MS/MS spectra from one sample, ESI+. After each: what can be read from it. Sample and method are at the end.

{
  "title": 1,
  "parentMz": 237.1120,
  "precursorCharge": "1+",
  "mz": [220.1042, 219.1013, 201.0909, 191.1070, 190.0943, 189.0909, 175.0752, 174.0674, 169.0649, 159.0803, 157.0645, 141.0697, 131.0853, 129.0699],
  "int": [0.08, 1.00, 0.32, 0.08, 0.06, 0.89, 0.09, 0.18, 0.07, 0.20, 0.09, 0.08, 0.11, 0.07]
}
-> Likely formula C13H16O4 ([M+H]+, ion C13H17O4+). RT 8.9 min.
Possible structures for C13H16O4 [M+H]+ (probability): COc1cc(C2OCC3COCC32)ccc1O (34%); COc1cc(C23COCC2COC3)ccc1O (14%); something else (52%)
Peak assignments: m/z 219.1013 C13H15O3+ (H2O lost); m/z 201.0909 C13H13O2+ (2 H2O lost); m/z 191.1070 C12H15O2+ (CH2O2 lost); m/z 189.0909 C12H13O2+ (CH4O2 lost); m/z 175.0752 C11H11O2+ (C2H6O2 lost); m/z 174.0674 C11H10O2+•; m/z 169.0649 C12H9O+ (CH8O3 lost); m/z 159.0803 C11H11O+ (C2H6O3 lost); m/z 157.0645 C11H9O+ (C2H8O3 lost); m/z 141.0697 C11H9+ (C2H8O4 lost); m/z 131.0853 C10H11+ (C3H6O4 lost); m/z 129.0699 C10H9+ (C3H8O4 lost)

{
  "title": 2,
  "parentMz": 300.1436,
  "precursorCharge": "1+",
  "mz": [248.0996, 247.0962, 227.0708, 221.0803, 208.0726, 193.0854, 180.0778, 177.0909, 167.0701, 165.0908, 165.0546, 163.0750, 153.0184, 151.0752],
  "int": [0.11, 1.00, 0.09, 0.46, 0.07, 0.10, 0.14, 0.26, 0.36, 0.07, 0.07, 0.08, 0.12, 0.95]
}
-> Likely formula C14H18O6 ([M+NH4]+, ion C14H22NO6+). RT 8.5 min.
Peak assignments: m/z 247.0962 C14H15O4+ (2 H2O + NH3 lost); m/z 221.0803 C12H13O4+ (C2H9NO2 lost); m/z 193.0854 C11H13O3+ (C3H9NO3 lost); m/z 180.0778 C10H12O3+•; m/z 177.0909 C11H13O2+ (C3H9NO4 lost); m/z 167.0701 C9H11O3+ (C5H11NO3 lost); m/z 165.0908 C10H13O2+ (C4H9NO4 lost); m/z 165.0546 C9H9O3+ (C5H13NO3 lost); m/z 163.0750 C10H11O2+ (C4H11NO4 lost); m/z 153.0184 C7H5O4+ (C7H17NO2 lost); m/z 151.0752 C9H11O2+ (C5H11NO4 lost)

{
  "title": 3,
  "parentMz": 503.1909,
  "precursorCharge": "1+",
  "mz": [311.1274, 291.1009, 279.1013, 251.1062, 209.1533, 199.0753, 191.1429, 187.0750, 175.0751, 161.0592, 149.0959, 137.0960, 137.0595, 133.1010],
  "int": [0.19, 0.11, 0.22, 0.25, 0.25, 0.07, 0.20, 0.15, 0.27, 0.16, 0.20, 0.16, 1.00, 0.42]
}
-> Ion formula C26H31O10+; adduct and structure open. RT 8.7 min.
Peak assignments: m/z 311.1274 C19H19O4+ (C7H12O6 lost); m/z 291.1009 C19H15O3+; m/z 279.1013 C18H15O3+; m/z 251.1062 C17H15O2+; m/z 209.1533 C13H21O2+; m/z 199.0753 C13H11O2+; m/z 191.1429 C13H19O+; m/z 187.0750 C12H11O2+; m/z 175.0751 C11H11O2+; m/z 161.0592 C10H9O2+; m/z 149.0959 C10H13O+; m/z 137.0960 C9H13O+; m/z 137.0595 C8H9O2+; m/z 133.1010 C10H13+

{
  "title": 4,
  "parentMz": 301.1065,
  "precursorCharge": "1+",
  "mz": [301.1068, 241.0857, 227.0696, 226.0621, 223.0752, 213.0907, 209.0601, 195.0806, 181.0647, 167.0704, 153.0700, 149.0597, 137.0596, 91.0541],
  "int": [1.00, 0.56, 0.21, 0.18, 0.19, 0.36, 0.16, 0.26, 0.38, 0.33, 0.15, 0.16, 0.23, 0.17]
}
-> Ion formula C17H17O5+; adduct and structure open. RT 8.7 min.
Peak assignments: m/z 301.1068 C17H17O5+ (precursor); m/z 241.0857 C15H13O3+ (C2H4O2 lost); m/z 227.0696 C14H11O3+ (C3H6O2 lost); m/z 226.0621 C14H10O3+•; m/z 223.0752 C15H11O2+ (C2H6O3 lost); m/z 213.0907 C14H13O2+ (C3H4O3 lost); m/z 209.0601 C14H9O2+ (C3H8O3 lost); m/z 195.0806 C14H11O+ (C3H6O4 lost); m/z 181.0647 C13H9O+ (C4H8O4 lost); m/z 167.0704 C9H11O3+ (C8H6O2 lost); m/z 153.0700 C12H9+ (C5H8O5 lost); m/z 149.0597 C9H9O2+ (C8H8O3 lost); m/z 137.0596 C8H9O2+ (C9H8O3 lost); m/z 91.0541 C7H7+

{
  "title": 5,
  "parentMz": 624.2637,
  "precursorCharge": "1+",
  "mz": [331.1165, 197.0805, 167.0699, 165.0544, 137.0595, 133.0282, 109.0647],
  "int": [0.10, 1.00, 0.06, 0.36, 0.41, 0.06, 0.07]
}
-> Likely formula C30H38O13 ([M+NH4]+, ion C30H42NO13+). Likely class: Dibenzylbutane lignans. RT 8.6 min.
Peak assignments: m/z 331.1165 C18H19O6+; m/z 197.0805 C10H13O4+; m/z 167.0699 C9H11O3+; m/z 165.0544 C9H9O3+; m/z 137.0595 C8H9O2+; m/z 133.0282 C8H5O2+; m/z 109.0647 C7H9O+

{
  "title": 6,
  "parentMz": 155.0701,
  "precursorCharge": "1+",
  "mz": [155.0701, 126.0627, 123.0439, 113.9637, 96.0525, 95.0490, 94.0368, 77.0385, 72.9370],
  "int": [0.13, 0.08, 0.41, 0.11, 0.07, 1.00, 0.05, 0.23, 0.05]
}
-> Ion formula C8H11O3+; adduct and structure open. Likely class: Phenols. RT 8.6 min.
Peak assignments: m/z 155.0701 C8H11O3+ (precursor); m/z 123.0439 C7H7O2+ (CH4O lost); m/z 95.0490 C6H7O+ (C2H4O2 lost); m/z 77.0385 C6H5+ (C2H6O3 lost)

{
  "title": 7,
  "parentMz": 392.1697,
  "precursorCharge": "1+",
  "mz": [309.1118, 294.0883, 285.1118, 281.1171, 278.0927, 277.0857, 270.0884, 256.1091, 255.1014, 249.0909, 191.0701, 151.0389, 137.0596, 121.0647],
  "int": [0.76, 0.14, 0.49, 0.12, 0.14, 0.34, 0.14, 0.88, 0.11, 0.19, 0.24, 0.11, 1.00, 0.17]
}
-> Likely formula C20H22O7 ([M+NH4]+, ion C20H26NO7+). RT 9.0 min.
Peak assignments: m/z 309.1118 C19H17O4+ (CH9NO3 lost); m/z 294.0883 C18H14O4+•; m/z 285.1118 C17H17O4+ (C3H9NO3 lost); m/z 281.1171 C18H17O3+ (C2H9NO4 lost); m/z 278.0927 C18H14O3+•; m/z 277.0857 C18H13O3+ (C2H13NO4 lost); m/z 270.0884 C16H14O4+•; m/z 256.1091 C16H16O3+•; m/z 255.1014 C16H15O3+ (C4H11NO4 lost); m/z 249.0909 C17H13O2+ (C3H13NO5 lost); m/z 191.0701 C11H11O3+; m/z 151.0389 C8H7O3+; m/z 137.0596 C8H9O2+; m/z 121.0647 C8H9O+

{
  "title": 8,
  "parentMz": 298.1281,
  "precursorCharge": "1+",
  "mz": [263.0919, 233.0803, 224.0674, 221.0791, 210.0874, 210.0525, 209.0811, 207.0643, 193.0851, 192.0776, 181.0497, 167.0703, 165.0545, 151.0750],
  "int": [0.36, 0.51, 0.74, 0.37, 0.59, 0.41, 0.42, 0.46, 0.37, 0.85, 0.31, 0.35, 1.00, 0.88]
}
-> Ion formula C14H20NO6+; adduct and structure open. RT 8.8 min.
Peak assignments: m/z 263.0919 C14H15O5+ (H2O + NH3 lost); m/z 233.0803 C13H13O4+ (CH7NO2 lost); m/z 224.0674 C11H12O5+•; m/z 210.0525 C10H10O5+•; m/z 209.0811 C11H13O4+ (C3H7NO2 lost); m/z 207.0643 C11H11O4+ (C3H9NO2 lost); m/z 193.0851 C11H13O3+ (C3H7NO3 lost); m/z 192.0776 C11H12O3+•; m/z 181.0497 C9H9O4+ (C5H11NO2 lost); m/z 167.0703 C9H11O3+ (C5H9NO3 lost); m/z 165.0545 C9H9O3+ (C5H11NO3 lost); m/z 151.0750 C9H11O2+ (C5H9NO4 lost)

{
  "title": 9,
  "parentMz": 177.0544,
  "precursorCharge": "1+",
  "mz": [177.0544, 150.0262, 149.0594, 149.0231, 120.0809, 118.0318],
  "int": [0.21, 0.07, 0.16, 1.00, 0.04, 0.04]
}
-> Ion formula C10H9O3+; adduct and structure open. RT 9.1 min.
Peak assignments: m/z 177.0544 C10H9O3+ (precursor); m/z 149.0594 C9H9O2+ (CO lost); m/z 149.0231 C8H5O3+ (C2H4 lost)

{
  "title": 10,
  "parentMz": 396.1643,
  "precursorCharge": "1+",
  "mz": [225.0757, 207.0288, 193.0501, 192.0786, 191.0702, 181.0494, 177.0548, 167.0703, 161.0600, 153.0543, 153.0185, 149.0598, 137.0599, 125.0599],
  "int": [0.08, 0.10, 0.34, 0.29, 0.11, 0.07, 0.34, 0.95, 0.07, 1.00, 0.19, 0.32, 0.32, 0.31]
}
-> Likely formula C19H22O8 ([M+NH4]+, ion C19H26NO8+). RT 8.5 min.
Possible structures for C19H22O8 [M+NH4]+ (probability): COc1cc(C(=O)C(CO)Oc2c(OC)cccc2OC)cc(OC)c1O (10%); COc1cc(C=O)ccc1OC(CO)C(O)c1cc(OC)c(O)c(OC)c1 (in silico) (9%); something else (81%)
Peak assignments: m/z 225.0757 C11H13O5+ (C8H13NO3 lost); m/z 207.0288 C10H7O5+ (C9H19NO3 lost); m/z 193.0501 C10H9O4+; m/z 192.0786 C11H12O3+•; m/z 191.0702 C11H11O3+; m/z 181.0494 C9H9O4+; m/z 177.0548 C10H9O3+; m/z 167.0703 C9H11O3+; m/z 161.0600 C10H9O2+; m/z 153.0543 C8H9O3+; m/z 153.0185 C7H5O4+; m/z 149.0598 C9H9O2+; m/z 137.0599 C8H9O2+; m/z 125.0599 C7H9O2+

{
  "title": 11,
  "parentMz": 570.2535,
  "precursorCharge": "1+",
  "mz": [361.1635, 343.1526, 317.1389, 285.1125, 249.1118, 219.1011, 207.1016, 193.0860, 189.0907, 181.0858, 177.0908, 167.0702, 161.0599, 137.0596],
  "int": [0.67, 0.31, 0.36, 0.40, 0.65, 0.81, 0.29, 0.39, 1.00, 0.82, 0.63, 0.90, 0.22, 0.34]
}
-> Likely formula C27H36O12 ([M+NH4]+, ion C27H40NO12+). RT 8.9 min.
Peak assignments: m/z 361.1635 C20H25O6+; m/z 343.1526 C20H23O5+; m/z 317.1389 C18H21O5+; m/z 285.1125 C17H17O4+; m/z 249.1118 C14H17O4+; m/z 219.1011 C13H15O3+; m/z 207.1016 C12H15O3+; m/z 193.0860 C11H13O3+; m/z 189.0907 C12H13O2+; m/z 181.0858 C10H13O3+; m/z 177.0908 C11H13O2+; m/z 167.0702 C9H11O3+; m/z 161.0599 C10H9O2+; m/z 137.0596 C8H9O2+

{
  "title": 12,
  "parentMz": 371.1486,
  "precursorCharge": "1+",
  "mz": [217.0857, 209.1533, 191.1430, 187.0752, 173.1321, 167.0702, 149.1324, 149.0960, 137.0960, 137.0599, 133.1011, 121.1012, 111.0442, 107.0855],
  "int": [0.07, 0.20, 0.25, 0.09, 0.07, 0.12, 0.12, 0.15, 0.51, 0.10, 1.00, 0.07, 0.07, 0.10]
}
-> Best ion formula, uncertain: C21H23O6+. RT 8.8 min.
Peak assignments: m/z 217.0857 C13H13O3+ (C8H10O3 lost); m/z 191.1430 C13H19O+ (C8H4O5 lost); m/z 187.0752 C12H11O2+ (C9H12O4 lost); m/z 173.1321 C13H17+ (C8H6O6 lost); m/z 167.0702 C9H11O3+; m/z 149.1324 C11H17+; m/z 149.0960 C10H13O+; m/z 137.0960 C9H13O+; m/z 137.0599 C8H9O2+; m/z 133.1011 C10H13+; m/z 121.1012 C9H13+; m/z 111.0442 C6H7O2+; m/z 107.0855 C8H11+

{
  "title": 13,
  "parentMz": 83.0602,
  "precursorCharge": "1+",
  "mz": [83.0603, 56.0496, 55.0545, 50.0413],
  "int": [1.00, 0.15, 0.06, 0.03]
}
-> Likely formula C4H6N2 ([M+H]+, ion C4H7N2+). RT 8.5 min.
Possible structures for C4H6N2 [M+H]+ (probability): Fomepizole, Cc1cn[nH]c1 (35%); 1-Methylimidazole, Cn1ccnc1 (6%); 2-Methylimidazole, Cc1ncc[nH]1 (6%); something else (53%)
Peak assignments: m/z 83.0603 C4H7N2+ (precursor); m/z 56.0496 C3H6N+ (HCN lost)

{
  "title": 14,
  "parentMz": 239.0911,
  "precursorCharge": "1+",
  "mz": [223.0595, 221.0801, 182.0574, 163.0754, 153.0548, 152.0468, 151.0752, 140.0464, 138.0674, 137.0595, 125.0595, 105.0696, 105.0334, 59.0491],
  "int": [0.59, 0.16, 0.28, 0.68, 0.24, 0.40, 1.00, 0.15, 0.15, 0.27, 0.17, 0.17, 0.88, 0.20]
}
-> Likely formula C12H14O5 ([M+H]+, ion C12H15O5+). RT 8.9 min.
Peak assignments: m/z 223.0595 C11H11O5+ (CH4 lost); m/z 221.0801 C12H13O4+ (H2O lost); m/z 182.0574 C9H10O4+•; m/z 163.0754 C10H11O2+ (C2H4O3 lost); m/z 153.0548 C8H9O3+ (C4H6O2 lost); m/z 152.0468 C8H8O3+•; m/z 151.0752 C9H11O2+ (C3H4O3 lost); m/z 140.0464 C7H8O3+•; m/z 138.0674 C8H10O2+•; m/z 137.0595 C8H9O2+ (C4H6O3 lost); m/z 125.0595 C7H9O2+ (C5H6O3 lost); m/z 105.0696 C8H9+ (C4H6O5 lost); m/z 105.0334 C7H5O+ (C5H10O4 lost); m/z 59.0491 C3H7O+ (C9H8O4 lost)

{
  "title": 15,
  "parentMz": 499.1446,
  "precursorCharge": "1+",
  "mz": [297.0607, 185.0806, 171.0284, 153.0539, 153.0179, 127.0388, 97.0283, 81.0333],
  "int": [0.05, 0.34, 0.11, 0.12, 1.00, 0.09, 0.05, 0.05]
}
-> Ion formula C22H27O13+; adduct and structure open. Likely class: Organooxygen compounds. RT 8.6 min.
Peak assignments: m/z 297.0607 C13H13O8+; m/z 185.0806 C9H13O4+; m/z 171.0284 C7H7O5+; m/z 153.0539 C8H9O3+; m/z 153.0179 C7H5O4+; m/z 127.0388 C6H7O3+; m/z 97.0283 C5H5O2+; m/z 81.0333 C5H5O+

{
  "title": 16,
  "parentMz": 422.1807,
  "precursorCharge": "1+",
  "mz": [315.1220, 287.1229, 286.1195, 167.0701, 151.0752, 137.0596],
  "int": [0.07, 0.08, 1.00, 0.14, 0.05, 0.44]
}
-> Likely formula C21H24O8 ([M+NH4]+, ion C21H28NO8+). RT 9.1 min.
Peak assignments: m/z 315.1220 C18H19O5+ (C3H9NO3 lost); m/z 286.1195 C17H18O4+•; m/z 167.0701 C9H11O3+; m/z 151.0752 C9H11O2+; m/z 137.0596 C8H9O2+

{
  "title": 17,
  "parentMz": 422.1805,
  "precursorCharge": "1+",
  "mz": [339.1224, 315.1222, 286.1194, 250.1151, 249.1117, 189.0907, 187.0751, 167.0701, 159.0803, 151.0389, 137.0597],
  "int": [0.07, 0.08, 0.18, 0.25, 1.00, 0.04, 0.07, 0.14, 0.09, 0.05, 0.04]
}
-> Likely formula C21H24O8 ([M+NH4]+, ion C21H28NO8+). RT 8.7 min.
Peak assignments: m/z 339.1224 C20H19O5+ (CH9NO3 lost); m/z 315.1222 C18H19O5+ (C3H9NO3 lost); m/z 286.1194 C17H18O4+•; m/z 249.1117 C14H17O4+ (C7H11NO4 lost); m/z 189.0907 C12H13O2+; m/z 187.0751 C12H11O2+; m/z 167.0701 C9H11O3+; m/z 159.0803 C11H11O+; m/z 151.0389 C8H7O3+; m/z 137.0597 C8H9O2+

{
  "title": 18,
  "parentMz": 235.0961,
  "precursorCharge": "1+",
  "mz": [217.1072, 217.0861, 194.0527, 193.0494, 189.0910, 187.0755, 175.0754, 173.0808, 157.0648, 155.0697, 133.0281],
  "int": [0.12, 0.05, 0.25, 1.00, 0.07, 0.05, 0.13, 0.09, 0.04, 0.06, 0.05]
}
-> Ion formula C13H15O4+; adduct and structure open. Possibly formed in the source. RT 9.0 min.
Peak assignments: m/z 217.0861 C13H13O3+ (H2O lost); m/z 193.0494 C10H9O4+ (C3H6 lost); m/z 189.0910 C12H13O2+ (CH2O2 lost); m/z 187.0755 C12H11O2+ (CH4O2 lost); m/z 175.0754 C11H11O2+ (C2H4O2 lost); m/z 157.0648 C11H9O+ (C2H6O3 lost); m/z 155.0697 C8H11O3+ (C5H4O lost); m/z 133.0281 C8H5O2+ (C5H10O2 lost)

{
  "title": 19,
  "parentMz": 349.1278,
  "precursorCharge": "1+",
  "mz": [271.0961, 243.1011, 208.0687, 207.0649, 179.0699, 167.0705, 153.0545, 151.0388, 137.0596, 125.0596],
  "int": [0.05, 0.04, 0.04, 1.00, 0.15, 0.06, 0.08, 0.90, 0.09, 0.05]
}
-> Ion formula C18H21O7+; adduct and structure open. RT 8.9 min.
Peak assignments: m/z 271.0961 C16H15O4+ (C2H6O3 lost); m/z 243.1011 C15H15O3+ (C3H6O4 lost); m/z 207.0649 C11H11O4+ (C7H10O3 lost); m/z 179.0699 C10H11O3+ (C8H10O4 lost); m/z 167.0705 C9H11O3+ (C9H10O4 lost); m/z 153.0545 C8H9O3+ (C10H12O4 lost); m/z 151.0388 C8H7O3+ (C10H14O4 lost); m/z 137.0596 C8H9O2+; m/z 125.0596 C7H9O2+

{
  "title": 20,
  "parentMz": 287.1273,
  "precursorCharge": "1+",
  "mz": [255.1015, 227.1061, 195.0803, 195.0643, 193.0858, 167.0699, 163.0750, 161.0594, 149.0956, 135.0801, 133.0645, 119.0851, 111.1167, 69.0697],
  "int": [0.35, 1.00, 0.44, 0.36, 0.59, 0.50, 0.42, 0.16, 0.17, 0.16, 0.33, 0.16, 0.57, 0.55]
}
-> Ion formula C17H19O4+; adduct and structure open. RT 8.6 min.
Peak assignments: m/z 255.1015 C16H15O3+ (CH4O lost); m/z 227.1061 C15H15O2+ (C2H4O2 lost); m/z 195.0803 C14H11O+ (C3H8O3 lost); m/z 195.0643 C10H11O4+ (C7H8 lost); m/z 193.0858 C11H13O3+ (C6H6O lost); m/z 167.0699 C9H11O3+ (C8H8O lost); m/z 163.0750 C10H11O2+ (C7H8O2 lost); m/z 161.0594 C10H9O2+ (C7H10O2 lost); m/z 149.0956 C10H13O+ (C7H6O3 lost); m/z 135.0801 C9H11O+ (C8H8O3 lost); m/z 133.0645 C9H9O+ (C8H10O3 lost); m/z 119.0851 C9H11+ (C8H8O4 lost); m/z 69.0697 C5H9+

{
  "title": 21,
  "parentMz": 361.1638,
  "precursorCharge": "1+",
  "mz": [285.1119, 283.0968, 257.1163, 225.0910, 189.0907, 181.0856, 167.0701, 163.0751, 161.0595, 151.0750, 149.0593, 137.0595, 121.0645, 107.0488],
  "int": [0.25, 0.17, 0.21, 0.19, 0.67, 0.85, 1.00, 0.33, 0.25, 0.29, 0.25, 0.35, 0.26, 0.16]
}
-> Ion formula C20H25O6+; adduct and structure open. RT 8.6 min.
Peak assignments: m/z 285.1119 C17H17O4+ (C3H8O2 lost); m/z 283.0968 C17H15O4+ (C3H10O2 lost); m/z 257.1163 C16H17O3+ (C4H8O3 lost); m/z 225.0910 C15H13O2+ (C5H12O4 lost); m/z 189.0907 C12H13O2+ (C8H12O4 lost); m/z 181.0856 C10H13O3+ (C10H12O3 lost); m/z 167.0701 C9H11O3+ (C11H14O3 lost); m/z 163.0751 C10H11O2+ (C10H14O4 lost); m/z 161.0595 C10H9O2+; m/z 151.0750 C9H11O2+; m/z 149.0593 C9H9O2+; m/z 137.0595 C8H9O2+; m/z 121.0645 C8H9O+; m/z 107.0488 C7H7O+

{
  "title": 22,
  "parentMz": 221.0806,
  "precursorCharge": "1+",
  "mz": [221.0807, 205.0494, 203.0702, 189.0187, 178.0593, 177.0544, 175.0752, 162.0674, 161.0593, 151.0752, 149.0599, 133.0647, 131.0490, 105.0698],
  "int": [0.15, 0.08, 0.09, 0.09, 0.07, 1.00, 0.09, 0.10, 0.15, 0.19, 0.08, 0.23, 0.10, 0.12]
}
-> Ion formula C12H13O4+; adduct and structure open. RT 8.5 min.
Peak assignments: m/z 221.0807 C12H13O4+ (precursor); m/z 205.0494 C11H9O4+ (CH4 lost); m/z 203.0702 C12H11O3+ (H2O lost); m/z 177.0544 C10H9O3+ (C2H4O lost); m/z 175.0752 C11H11O2+ (CH2O2 lost); m/z 162.0674 C10H10O2+•; m/z 161.0593 C10H9O2+ (C2H4O2 lost); m/z 151.0752 C9H11O2+ (C3H2O2 lost); m/z 149.0599 C9H9O2+ (C3H4O2 lost); m/z 133.0647 C9H9O+ (C3H4O3 lost); m/z 131.0490 C9H7O+ (C3H6O3 lost); m/z 105.0698 C8H9+ (C4H4O4 lost)

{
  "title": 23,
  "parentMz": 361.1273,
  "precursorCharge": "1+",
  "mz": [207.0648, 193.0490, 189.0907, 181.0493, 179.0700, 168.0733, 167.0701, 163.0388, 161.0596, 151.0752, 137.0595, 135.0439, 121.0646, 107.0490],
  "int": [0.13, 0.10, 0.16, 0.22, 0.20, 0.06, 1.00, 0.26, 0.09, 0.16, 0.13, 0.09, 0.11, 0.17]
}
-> Ion formula C19H21O7+; adduct and structure open. RT 9.0 min.
Peak assignments: m/z 207.0648 C11H11O4+ (C8H10O3 lost); m/z 193.0490 C10H9O4+ (C9H12O3 lost); m/z 189.0907 C12H13O2+ (C7H8O5 lost); m/z 181.0493 C9H9O4+ (C10H12O3 lost); m/z 179.0700 C10H11O3+ (C9H10O4 lost); m/z 167.0701 C9H11O3+ (C10H10O4 lost); m/z 163.0388 C9H7O3+ (C10H14O4 lost); m/z 161.0596 C10H9O2+; m/z 151.0752 C9H11O2+; m/z 137.0595 C8H9O2+; m/z 135.0439 C8H7O2+; m/z 121.0646 C8H9O+; m/z 107.0490 C7H7O+

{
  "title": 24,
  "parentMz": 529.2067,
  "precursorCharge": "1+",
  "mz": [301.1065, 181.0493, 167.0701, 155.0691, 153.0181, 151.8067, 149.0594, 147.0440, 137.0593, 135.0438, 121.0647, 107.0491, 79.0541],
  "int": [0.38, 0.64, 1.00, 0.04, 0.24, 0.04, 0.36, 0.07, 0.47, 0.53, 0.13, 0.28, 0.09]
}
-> Ion formula C28H33O10+; adduct and structure open. RT 8.6 min.
Peak assignments: m/z 301.1065 C17H17O5+; m/z 181.0493 C9H9O4+; m/z 167.0701 C9H11O3+; m/z 155.0691 C8H11O3+; m/z 153.0181 C7H5O4+; m/z 149.0594 C9H9O2+; m/z 147.0440 C9H7O2+; m/z 137.0593 C8H9O2+; m/z 135.0438 C8H7O2+; m/z 121.0647 C8H9O+; m/z 107.0491 C7H7O+; m/z 79.0541 C6H7+

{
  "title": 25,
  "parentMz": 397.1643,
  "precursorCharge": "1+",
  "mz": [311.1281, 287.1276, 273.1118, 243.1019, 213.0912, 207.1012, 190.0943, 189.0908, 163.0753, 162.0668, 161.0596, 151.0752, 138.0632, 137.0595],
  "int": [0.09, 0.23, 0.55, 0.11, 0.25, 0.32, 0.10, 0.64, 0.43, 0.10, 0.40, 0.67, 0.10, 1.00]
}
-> Formula only (level 4): ion C23H25O6+; adduct uncertain. RT 9.0 min.
Peak assignments: m/z 311.1281 C19H19O4+ (C4H6O2 lost); m/z 287.1276 C17H19O4+ (C6H6O2 lost); m/z 273.1118 C16H17O4+ (C7H8O2 lost); m/z 243.1019 C15H15O3+ (C8H10O3 lost); m/z 213.0912 C14H13O2+ (C9H12O4 lost); m/z 207.1012 C12H15O3+ (C11H10O3 lost); m/z 189.0908 C12H13O2+; m/z 163.0753 C10H11O2+; m/z 162.0668 C10H10O2+•; m/z 161.0596 C10H9O2+; m/z 151.0752 C9H11O2+; m/z 137.0595 C8H9O2+

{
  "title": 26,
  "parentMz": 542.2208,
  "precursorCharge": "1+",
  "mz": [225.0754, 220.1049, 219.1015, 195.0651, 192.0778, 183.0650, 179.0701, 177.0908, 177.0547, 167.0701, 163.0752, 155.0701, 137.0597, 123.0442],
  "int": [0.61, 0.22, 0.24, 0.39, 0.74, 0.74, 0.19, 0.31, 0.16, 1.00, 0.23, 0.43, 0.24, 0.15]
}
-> Likely formula C25H32O12 ([M+NH4]+, ion C25H36NO12+). RT 8.5 min.
Peak assignments: m/z 225.0754 C11H13O5+; m/z 219.1015 C13H15O3+; m/z 195.0651 C10H11O4+; m/z 192.0778 C11H12O3+•; m/z 183.0650 C9H11O4+; m/z 179.0701 C10H11O3+; m/z 177.0908 C11H13O2+; m/z 177.0547 C10H9O3+; m/z 167.0701 C9H11O3+; m/z 163.0752 C10H11O2+; m/z 155.0701 C8H11O3+; m/z 137.0597 C8H9O2+; m/z 123.0442 C7H7O2+

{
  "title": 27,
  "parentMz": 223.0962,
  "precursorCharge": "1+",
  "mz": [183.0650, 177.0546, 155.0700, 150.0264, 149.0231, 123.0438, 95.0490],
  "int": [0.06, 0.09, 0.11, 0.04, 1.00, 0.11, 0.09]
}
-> Ion formula C12H15O4+; adduct and structure open. Likely class: Benzene and substituted derivatives. RT 8.7 min.
Peak assignments: m/z 183.0650 C9H11O4+ (C3H4 lost); m/z 177.0546 C10H9O3+ (C2H6O lost); m/z 155.0700 C8H11O3+ (C4H4O lost); m/z 149.0231 C8H5O3+ (C4H10O lost); m/z 123.0438 C7H7O2+ (C5H8O2 lost); m/z 95.0490 C6H7O+ (C6H8O3 lost)

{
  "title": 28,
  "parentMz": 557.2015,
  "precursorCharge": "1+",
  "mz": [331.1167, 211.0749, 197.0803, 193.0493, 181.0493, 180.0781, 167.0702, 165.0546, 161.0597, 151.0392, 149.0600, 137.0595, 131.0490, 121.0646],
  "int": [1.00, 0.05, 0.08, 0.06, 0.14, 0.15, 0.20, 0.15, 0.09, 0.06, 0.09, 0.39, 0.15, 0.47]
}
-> Ion formula C29H33O11+; adduct and structure open. RT 9.0 min.
Peak assignments: m/z 331.1167 C18H19O6+; m/z 211.0749 C14H11O2+; m/z 197.0803 C10H13O4+; m/z 193.0493 C10H9O4+; m/z 181.0493 C9H9O4+; m/z 180.0781 C10H12O3+•; m/z 167.0702 C9H11O3+; m/z 165.0546 C9H9O3+; m/z 161.0597 C10H9O2+; m/z 151.0392 C8H7O3+; m/z 149.0600 C9H9O2+; m/z 137.0595 C8H9O2+; m/z 131.0490 C9H7O+; m/z 121.0646 C8H9O+

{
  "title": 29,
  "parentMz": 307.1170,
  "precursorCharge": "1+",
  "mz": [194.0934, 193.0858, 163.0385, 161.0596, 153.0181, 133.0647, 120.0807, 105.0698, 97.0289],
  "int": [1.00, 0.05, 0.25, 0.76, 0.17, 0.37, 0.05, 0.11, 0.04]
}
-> Best ion formula, uncertain: C16H19O6+. RT 8.8 min.
Peak assignments: m/z 194.0934 C11H14O3+•; m/z 193.0858 C11H13O3+ (C5H6O3 lost); m/z 163.0385 C9H7O3+ (C7H12O3 lost); m/z 161.0596 C10H9O2+ (C6H10O4 lost); m/z 153.0181 C7H5O4+ (C9H14O2 lost); m/z 133.0647 C9H9O+ (C7H10O5 lost); m/z 105.0698 C8H9+; m/z 97.0289 C5H5O2+

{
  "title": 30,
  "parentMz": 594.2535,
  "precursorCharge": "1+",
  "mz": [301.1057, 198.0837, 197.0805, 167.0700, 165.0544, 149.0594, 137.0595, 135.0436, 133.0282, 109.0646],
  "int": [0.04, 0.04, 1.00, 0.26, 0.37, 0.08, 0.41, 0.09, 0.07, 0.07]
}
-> Likely formula C29H36O12 ([M+NH4]+, ion C29H40NO12+). Likely class: Dibenzylbutane lignans. RT 8.6 min.
Peak assignments: m/z 301.1057 C17H17O5+; m/z 197.0805 C10H13O4+; m/z 167.0700 C9H11O3+; m/z 165.0544 C9H9O3+; m/z 149.0594 C9H9O2+; m/z 137.0595 C8H9O2+; m/z 135.0436 C8H7O2+; m/z 133.0282 C8H5O2+; m/z 109.0646 C7H9O+

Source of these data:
Organisms in the study include: Bacteria, Fungi
Mass spectrometer: Q Exactive Plus
Material: wood shavings extract
Method: reverse phase LC-MS/MS, Q Exactive Plus
Dataset: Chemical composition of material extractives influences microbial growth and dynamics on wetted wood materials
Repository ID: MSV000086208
